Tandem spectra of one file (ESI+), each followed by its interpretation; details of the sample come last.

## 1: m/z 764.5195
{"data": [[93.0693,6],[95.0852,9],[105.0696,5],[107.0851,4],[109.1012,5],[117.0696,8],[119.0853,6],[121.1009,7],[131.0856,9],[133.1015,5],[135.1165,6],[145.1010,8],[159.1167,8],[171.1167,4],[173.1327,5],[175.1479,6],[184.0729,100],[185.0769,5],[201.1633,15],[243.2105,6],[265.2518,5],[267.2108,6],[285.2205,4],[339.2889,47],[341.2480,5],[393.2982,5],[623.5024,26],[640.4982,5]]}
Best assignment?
Ion formula C43H75NO8P+; adduct and structure open. Class: Glycerophospholipids. Eluted at 39.4 min.
Peaks: 93.0693: C7H9+; 95.0852: C7H11+; 105.0696: C8H9+; 109.1012: C8H13+; 117.0696: C9H9+; 119.0853: C9H11+; 121.1009: C9H13+; 131.0856: C10H11+; 133.1015: C10H13+; 135.1165: C10H15+; 145.1010: C11H13+; 159.1167: C12H15+; 173.1327: C13H17+; 175.1479: C13H19+; 184.0729: C5H15NO4P+; 201.1633: C15H21+; 243.2105: C18H27+; 265.2518: C18H33O+; 267.2108: C20H27+; 339.2889: C21H39O3+; 341.2480: C23H33O2+; 393.2982: C24H41O4+; 623.5024: C41H67O4+

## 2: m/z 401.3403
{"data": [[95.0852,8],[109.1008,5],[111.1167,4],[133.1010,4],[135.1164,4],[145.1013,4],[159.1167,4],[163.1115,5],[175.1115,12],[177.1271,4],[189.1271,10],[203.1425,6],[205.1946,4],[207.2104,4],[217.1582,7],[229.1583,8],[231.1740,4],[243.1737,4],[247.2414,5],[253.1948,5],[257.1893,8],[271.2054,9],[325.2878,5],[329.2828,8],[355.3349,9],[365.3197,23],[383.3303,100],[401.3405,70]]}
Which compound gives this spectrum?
Ion formula C27H45O2+; adduct and structure open. Class: Steroids and steroid derivatives. Eluted at 34.4 min.
Peaks: 95.0852: C7H11+; 109.1008: C8H13+; 111.1167: C8H15+; 135.1164: C10H15+; 159.1167: C12H15+; 163.1115: C11H15O+; 175.1115: C12H15O+; 177.1271: C12H17O+; 189.1271: C13H17O+; 203.1425: C14H19O+; 205.1946: C15H25+; 217.1582: C15H21O+; 229.1583: C16H21O+; 231.1740: C16H23O+; 243.1737: C17H23O+; 247.2414: C18H31+; 257.1893: C18H25O+; 271.2054: C19H27O+; 325.2878: C24H37+; 329.2828: C23H37O+; 355.3349: C26H43+; 365.3197: C27H41+; 383.3303: C27H43O+; 401.3405: C27H45O2+ precursor

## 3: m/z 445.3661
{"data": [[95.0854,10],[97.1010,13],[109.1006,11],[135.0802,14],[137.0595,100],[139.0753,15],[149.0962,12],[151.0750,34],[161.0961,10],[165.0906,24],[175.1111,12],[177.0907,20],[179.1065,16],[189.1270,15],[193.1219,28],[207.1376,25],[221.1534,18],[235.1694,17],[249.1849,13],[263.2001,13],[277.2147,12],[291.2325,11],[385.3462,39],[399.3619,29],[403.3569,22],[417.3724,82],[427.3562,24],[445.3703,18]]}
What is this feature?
Ion formula C29H49O3+; adduct and structure open. Class: Prenol lipids. Eluted at 39.7 min.
Peaks: 95.0854: C7H11+; 97.1010: C7H13+; 109.1006: C8H13+; 135.0802: C9H11O+; 137.0595: C8H9O2+; 139.0753: C8H11O2+; 149.0962: C10H13O+; 151.0750: C9H11O2+; 161.0961: C11H13O+; 165.0906: C10H13O2+; 175.1111: C12H15O+; 177.0907: C11H13O2+; 179.1065: C11H15O2+; 189.1270: C13H17O+; 193.1219: C12H17O2+; 207.1376: C13H19O2+; 221.1534: C14H21O2+; 235.1694: C15H23O2+; 249.1849: C16H25O2+; 263.2001: C17H27O2+; 277.2147: C18H29O2+; 291.2325: C19H31O2+; 385.3462: C27H45O+; 399.3619: C28H47O+; 403.3569: C27H47O2+; 417.3724: C28H49O2+; 427.3562: C29H47O2+; 445.3703: C29H49O3+ precursor

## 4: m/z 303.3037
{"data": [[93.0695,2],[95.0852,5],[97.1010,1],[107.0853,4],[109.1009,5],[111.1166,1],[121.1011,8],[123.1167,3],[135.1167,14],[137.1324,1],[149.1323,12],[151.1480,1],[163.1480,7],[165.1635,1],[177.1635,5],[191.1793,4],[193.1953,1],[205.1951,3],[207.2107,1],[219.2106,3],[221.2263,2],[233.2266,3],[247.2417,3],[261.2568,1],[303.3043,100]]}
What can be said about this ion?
Ion formula C22H39+; adduct and structure open. Eluted at 37.5 min.
Peaks: 93.0695: C7H9+; 95.0852: C7H11+; 97.1010: C7H13+; 107.0853: C8H11+; 109.1009: C8H13+; 111.1166: C8H15+; 121.1011: C9H13+; 123.1167: C9H15+; 135.1167: C10H15+; 137.1324: C10H17+; 149.1323: C11H17+; 151.1480: C11H19+; 163.1480: C12H19+; 165.1635: C12H21+; 177.1635: C13H21+; 191.1793: C14H23+; 193.1953: C14H25+; 205.1951: C15H25+; 207.2107: C15H27+; 219.2106: C16H27+; 221.2263: C16H29+; 233.2266: C17H29+; 247.2417: C18H31+; 261.2568: C19H33+; 303.3043: C22H39+ precursor
Ranked candidates for C22H38 [M+H]+: 11% CCC=CCC=CCC=CCC=CCCCCCCCCC (in silico); 89% not listed

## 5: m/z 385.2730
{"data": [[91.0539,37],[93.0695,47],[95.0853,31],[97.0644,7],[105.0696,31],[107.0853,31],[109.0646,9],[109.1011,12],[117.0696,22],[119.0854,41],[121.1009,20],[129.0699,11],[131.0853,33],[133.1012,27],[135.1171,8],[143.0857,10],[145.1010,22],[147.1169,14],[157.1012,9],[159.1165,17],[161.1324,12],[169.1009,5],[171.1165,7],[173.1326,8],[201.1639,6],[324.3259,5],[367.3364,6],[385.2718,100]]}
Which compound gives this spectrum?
Ion formula C25H37O3+; adduct and structure open. Eluted at 35.7 min.
Peaks: 91.0539: C7H7+; 93.0695: C7H9+; 95.0853: C7H11+; 97.0644: C6H9O+; 105.0696: C8H9+; 107.0853: C8H11+; 109.0646: C7H9O+; 109.1011: C8H13+; 117.0696: C9H9+; 119.0854: C9H11+; 121.1009: C9H13+; 129.0699: C10H9+; 131.0853: C10H11+; 133.1012: C10H13+; 135.1171: C10H15+; 143.0857: C11H11+; 145.1010: C11H13+; 147.1169: C11H15+; 157.1012: C12H13+; 159.1165: C12H15+; 161.1324: C12H17+; 169.1009: C13H13+; 171.1165: C13H15+; 173.1326: C13H17+; 201.1639: C15H21+; 385.2718: C25H37O3+ precursor

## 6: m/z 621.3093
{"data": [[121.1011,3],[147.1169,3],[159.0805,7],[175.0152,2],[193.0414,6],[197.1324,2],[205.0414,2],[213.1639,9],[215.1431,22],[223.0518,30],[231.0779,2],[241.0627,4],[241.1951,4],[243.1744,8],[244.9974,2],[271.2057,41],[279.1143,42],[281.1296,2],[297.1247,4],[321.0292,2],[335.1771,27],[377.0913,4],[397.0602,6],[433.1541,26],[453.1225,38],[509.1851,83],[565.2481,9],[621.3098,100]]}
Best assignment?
C33H51O7P2+; most likely C33H50O7P2 as [M+H]+. No structure assigned. Class: Benzene and substituted derivatives. Eluted at 36.5 min.
Peaks: 159.0805: C11H11O+; 213.1639: C16H21+; 215.1431: C15H19O+; 223.0518: C11H12O3P+; 241.0627: C11H14O4P+; 241.1951: C18H25+; 243.1744: C17H23O+; 271.2057: C19H27O+; 279.1143: C15H20O3P+; 297.1247: C15H22O4P+; 377.0913: C15H23O7P2+; 397.0602: C17H19O7P2+; 433.1541: C19H31O7P2+; 453.1225: C21H27O7P2+; 509.1851: C25H35O7P2+; 565.2481: C29H43O7P2+; 621.3098: C33H51O7P2+ precursor
Ranked candidates for C33H50O7P2 [M+H]+: 30% CC(C)(C)c1ccc(OP2OCC3(CO2)COP(=O)(Oc2ccc(C(C)(C)C)cc2C(C)(C)C)OC3)c(C(C)(C)C)c1; 4% CC(C)(C)c1ccc(OP2(=O)OCC3(CO2)COP(=O)(c2ccc(C(C)(C)C)cc2C(C)(C)C)OC3)c(C(C)(C)C)c1 (in silico); 66% not listed

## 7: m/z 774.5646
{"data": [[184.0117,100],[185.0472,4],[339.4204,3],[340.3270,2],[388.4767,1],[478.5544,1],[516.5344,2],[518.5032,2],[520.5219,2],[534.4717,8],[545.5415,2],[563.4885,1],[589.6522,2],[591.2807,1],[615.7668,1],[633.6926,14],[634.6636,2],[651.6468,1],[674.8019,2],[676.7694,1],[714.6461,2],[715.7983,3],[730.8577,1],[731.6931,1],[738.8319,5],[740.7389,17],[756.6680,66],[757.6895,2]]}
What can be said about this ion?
Unassigned. Eluted at 40.9 min.

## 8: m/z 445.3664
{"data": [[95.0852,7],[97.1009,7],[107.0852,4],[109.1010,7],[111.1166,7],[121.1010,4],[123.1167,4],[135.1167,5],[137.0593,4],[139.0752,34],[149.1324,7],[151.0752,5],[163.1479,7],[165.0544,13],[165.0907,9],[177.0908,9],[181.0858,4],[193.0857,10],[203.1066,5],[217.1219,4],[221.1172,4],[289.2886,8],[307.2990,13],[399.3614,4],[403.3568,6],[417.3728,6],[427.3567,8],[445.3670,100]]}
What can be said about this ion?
Ion formula C29H49O3+; adduct and structure open. Eluted at 40.8 min.
Peaks: 95.0852: C7H11+; 97.1009: C7H13+; 107.0852: C8H11+; 109.1010: C8H13+; 111.1166: C8H15+; 121.1010: C9H13+; 123.1167: C9H15+; 135.1167: C10H15+; 137.0593: C8H9O2+; 139.0752: C8H11O2+; 149.1324: C11H17+; 151.0752: C9H11O2+; 163.1479: C12H19+; 165.0544: C9H9O3+; 165.0907: C10H13O2+; 177.0908: C11H13O2+; 181.0858: C10H13O3+; 193.0857: C11H13O3+; 203.1066: C13H15O2+; 217.1219: C14H17O2+; 221.1172: C13H17O3+; 289.2886: C21H37+; 307.2990: C21H39O+; 399.3614: C28H47O+; 403.3568: C27H47O2+; 417.3728: C28H49O2+; 427.3567: C29H47O2+; 445.3670: C29H49O3+ precursor

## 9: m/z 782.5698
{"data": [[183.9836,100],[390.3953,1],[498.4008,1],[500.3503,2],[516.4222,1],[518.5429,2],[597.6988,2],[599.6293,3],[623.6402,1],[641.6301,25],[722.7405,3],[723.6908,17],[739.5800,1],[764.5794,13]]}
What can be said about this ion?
No annotation. Eluted at 37.8 min.

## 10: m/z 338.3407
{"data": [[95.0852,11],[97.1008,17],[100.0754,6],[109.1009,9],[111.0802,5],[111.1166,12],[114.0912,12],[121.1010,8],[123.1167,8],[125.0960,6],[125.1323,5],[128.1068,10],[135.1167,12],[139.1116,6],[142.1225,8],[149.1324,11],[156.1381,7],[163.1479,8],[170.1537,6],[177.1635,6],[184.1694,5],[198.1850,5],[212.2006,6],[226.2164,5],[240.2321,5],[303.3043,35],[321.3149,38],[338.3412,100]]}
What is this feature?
FA 22:1 amide, C22H43NO, [M+H]+ (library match). The chain is known only by its carbons and double bonds. Eluted at 37.1 min.
Peaks: 97.1008: C7H13+; 109.1009: C8H13+; 111.1166: C8H15+; 114.0912: C6H12NO+; 121.1010: C9H13+; 123.1167: C9H15+; 125.1323: C9H17+; 128.1068: C7H14NO+; 135.1167: C10H15+; 139.1116: C9H15O+; 142.1225: C8H16NO+; 149.1324: C11H17+; 156.1381: C9H18NO+; 163.1479: C12H19+; 170.1537: C10H20NO+; 177.1635: C13H21+; 184.1694: C11H22NO+; 198.1850: C12H24NO+; 212.2006: C13H26NO+; 226.2164: C14H28NO+; 240.2321: C15H30NO+; 303.3043: C22H39+; 321.3149: C22H41O+; 338.3412: C22H44NO+ precursor

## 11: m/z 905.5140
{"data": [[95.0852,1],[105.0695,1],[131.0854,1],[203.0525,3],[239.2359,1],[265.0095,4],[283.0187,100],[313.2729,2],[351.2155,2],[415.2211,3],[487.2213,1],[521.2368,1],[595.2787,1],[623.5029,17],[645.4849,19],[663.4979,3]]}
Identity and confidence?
[M+Na]+ of PI 38:6, C47H79O13P. Eluted at 41.0 min.
Peaks: 283.0187: C6H13NaO9P+

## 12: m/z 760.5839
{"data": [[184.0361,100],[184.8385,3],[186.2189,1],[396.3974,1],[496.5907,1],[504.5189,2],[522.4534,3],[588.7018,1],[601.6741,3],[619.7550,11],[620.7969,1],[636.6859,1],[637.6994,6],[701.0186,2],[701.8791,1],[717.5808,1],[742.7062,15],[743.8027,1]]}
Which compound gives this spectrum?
Ion formula C42H83NO8P+; adduct and structure open. Eluted at 37.9 min.
Peaks: 184.0361: C4H11NO5P+

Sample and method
Species: Papio anubis
Instrument: LTQ Orbitrap Velos (Thermo Scientific)
Material: fetal cardiac tissue
Title: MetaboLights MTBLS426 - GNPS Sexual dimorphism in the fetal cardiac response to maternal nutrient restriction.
